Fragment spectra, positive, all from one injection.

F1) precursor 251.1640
105.072 43
106.078 9
107.086 17 C8H11+
117.071 18 C9H9+
119.086 16 C9H11+
129.068 14
131.086 100 C10H11+
133.101 16 C10H13+
135.045 30 C8H7O2+
145.101 51 C11H13+
149.060 26 C9H9O2+
159.079 23
159.117 20 C12H15+
163.075 17 C10H11O2+
173.097 19 C12H13O+
177.091 98 C11H13O2+
178.088 14
187.114 10
187.149 13 C14H19+
191.106 34 C12H15O2+
192.113 12
233.078 11
Annotation: Likely formula C15H22O3 ([M+H]+, ion C15H23O3+). (p = 0.94). It comes off at 4.8 min.

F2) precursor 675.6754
97.103 7
100.078 7
107.087 6 C8H11+
111.119 9
114.093 9
121.101 5 C9H13+
125.097 5 C8H13O+
135.117 9 C10H15+
142.123 10 C8H16NO+
149.133 9 C11H17+
163.148 7 C12H19+
177.164 6 C13H21+
181.162 6
184.073 6
184.170 9 C11H22NO+
282.280 5 C18H36NO+
303.304 23 C22H39+
321.314 32 C22H41O+
322.315 6
338.341 100 C22H44NO+
339.345 21
340.396 5 C23H50N+
Annotation: Ion formula C44H87N2O2+; adduct and structure open. (p = 0.99). It comes off at 8.4 min.

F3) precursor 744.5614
135.116 8 C10H15+
155.143 8 C10H19O+
184.074 15 C9H12O4+•
245.227 15 C18H29+
247.243 17 C18H31+
254.251 10
257.225 26 C19H29+
272.258 100 C16H34NO2+
273.261 16
274.253 34 C19H32N+
275.235 54
276.238 9
280.262 20
292.264 63 C19H34NO+
293.260 10
336.284 8
528.475 8
546.486 26
547.492 11
564.494 17 C39H64O2+•
603.538 16 C39H71O4+
604.538 11
Annotation: Ion formula C41H78NO10+; adduct and structure open. Likely class: Sphingolipids. (p = 0.92). It comes off at 7.9 min.

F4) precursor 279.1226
105.068 6
119.050 49 C8H7O+
120.057 4
131.083 5
133.101 5 C10H13+
135.042 8
145.062 5
147.044 100 C9H7O2+
148.050 6
149.053 5
159.117 6 C12H15+
169.104 7
172.085 5
173.024 21
173.059 9
179.078 5
187.111 9
191.034 67 C10H7O4+
192.032 7
209.043 8
215.105 12
233.121 6
Annotation: Likely formula C15H18O5 ([M+H]+, ion C15H19O5+). (p = 0.93). It comes off at 4.0 min.

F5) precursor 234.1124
121.029 8 C7H5O2+
123.046 14
137.029 8
149.059 5
151.042 5
163.027 5
164.035 6 C8H6NO3+
166.048 8
178.051 100 C9H8NO3+
179.053 25
192.065 47 C10H10NO3+
Annotation: Ion formula C13H16NO3+; adduct and structure open. (p = 0.99). It comes off at 3.6 min.

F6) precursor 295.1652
102.058 8
103.055 14 C8H7+
118.067 6
119.051 31
120.055 7
120.082 13 C8H10N+
123.983 7
135.085 7
136.076 100 C8H10NO+
137.079 14
149.081 8 C6H13O4+
151.042 7
189.126 6
192.065 47 C10H10NO3+
204.101 6
214.923 7
221.111 7
221.136 7
250.940 12
254.892 6
267.067 7
293.145 7
Annotation: Likely formula C15H22N2O4 ([M+H]+, ion C15H23N2O4+). Likely class: Carboxylic acids and derivatives. (p = 0.95). It comes off at 1.5 min.

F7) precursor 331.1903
131.085 7 C10H11+
145.065 13 C10H9O+
157.104 7
159.081 22 C11H11O+
161.098 6
171.082 8
171.118 7 C13H15+
185.097 11 C13H13O+
203.107 100 C13H15O2+
204.111 17
211.112 8 C15H15O+
215.108 15 C14H15O2+
224.121 6
229.122 7 C15H17O2+
239.144 11 C17H19O+
252.148 7
267.172 11
268.176 5
285.146 8
313.180 29 C20H25O3+
314.179 6
331.193 16 C20H27O4+ (precursor)
Annotation: Ion formula C20H27O4+; adduct and structure open. Likely class: Prenol lipids. (p = 1.00). It comes off at 4.5 min.

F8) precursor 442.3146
130.085 7
140.071 7 C7H10NO2+
142.051 13 C6H8NO3+
142.087 8 C7H12NO2+
156.066 10 C7H10NO3+
158.081 38 C7H12NO3+
168.067 13
184.060 13 C8H10NO4+
186.076 100 C8H12NO4+
187.080 12
188.092 8 C8H14NO4+
281.247 4 C18H33O2+
324.327 6 C21H42NO+
396.308 5
414.322 10 C23H44NO5+
424.305 11 C24H42NO5+
Annotation: Tentative composition C24H44NO6+. (p = 0.78). It comes off at 6.4 min.

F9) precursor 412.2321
131.087 7
132.103 12
143.087 6
159.080 8 C11H11O+
171.117 15 C13H15+
175.076 19 C11H11O2+
177.089 11
181.103 7
189.127 19 C13H17O+
199.112 32 C14H15O+
203.071 66 C12H11O3+
203.109 8
204.074 11
217.122 43 C14H17O2+
220.098 24 C12H14NO3+
221.081 100 C12H13O4+
222.084 15
227.106 15
235.133 17 C14H19O3+
245.117 39
246.119 11
263.123 15
Annotation: Ion formula C21H34NO7+; adduct and structure open. (p = 0.94). It comes off at 3.5 min.

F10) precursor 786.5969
138.092 11 C8H12NO+
184.074 100 C5H15NO4P+
185.075 6
257.228 6 C19H29+
273.222 5 C19H29O+
274.251 6
275.237 8 C19H31O+
290.249 10 C19H32NO+
300.289 12 C18H38NO2+
308.259 6 C19H34NO2+
608.525 4 C37H70NO5+
Annotation: Level 3: PC 36:2 | C44H84NO8P | [M+H]+. It comes off at 8.4 min.

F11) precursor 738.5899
236.144 5 C17H18N+
259.243 14 C19H31+
276.268 100 C19H34N+
277.271 20
300.291 12 C18H38NO2+
301.286 5
366.339 5 C23H44NO2+
378.337 4 C24H44NO2+
396.347 5 C24H46NO3+
474.379 6 C26H52NO6+
500.392 13
558.525 10 C37H68NO2+
559.522 5 C41H67+
560.533 9
647.420 42
648.424 14
736.603 5
Annotation: Ion formula C43H80NO8+; adduct and structure open. Likely class: Sphingolipids. (p = 0.98). It comes off at 9.3 min.

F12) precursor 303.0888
164.026 23 C9H7ClN+
201.033 16
207.091 14 C14H11N2+
217.053 18 C12H10ClN2+
221.106 14
222.114 16 C15H14N2+•
228.052 13
230.060 36 C13H11ClN2+•
232.057 11
235.087 53 C15H11N2O+
244.053 40 C14H11ClNO+
246.052 10
249.102 43 C16H13N2O+
250.110 100 C16H14N2O+•
251.113 17
255.039 15
257.083 26 C15H14ClN2+
270.055 54 C15H11ClN2O+•
271.057 12
272.048 20 C15H11ClNO2+
285.080 29 C16H14ClN2O+
303.089 13 C16H16ClN2O2+ (precursor)
Annotation: Formula C16H15ClN2O2 ([M+H]+), rings plus double bonds: 10. No structure assigned. It comes off at 3.3 min.

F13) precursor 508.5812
256.300 2 C17H38N+
257.300 1
284.331 2 C19H42N+
285.339 1
356.393 1
506.566 1
508.580 100 C35H74N+ (precursor)
Annotation: Ion formula C35H74N+; adduct and structure open. Likely class: Organonitrogen compounds. (p = 0.97). It comes off at 8.6 min.
Ranked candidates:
- 0.26 dimethyl-octadecyl-pentadecylazanium, CCCCCCCCCCCCCCCCCC[N+](C)(C)CCCCCCCCCCCCCCC as [M]+
- 0.15 N-hexadecyl-N-methyloctadecan-1-amine, CCCCCCCCCCCCCCCCCCN(C)CCCCCCCCCCCCCCCC as [M+H]+
- 0.59 not listed

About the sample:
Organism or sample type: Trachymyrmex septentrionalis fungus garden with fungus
Instrument: maXis
This injection: strain: JKS1884; extract: dichloromethane-methanol 2:1; material: fungus garden; method: C18 reverse phase, ESI positive, maXis Q-TOF
Study: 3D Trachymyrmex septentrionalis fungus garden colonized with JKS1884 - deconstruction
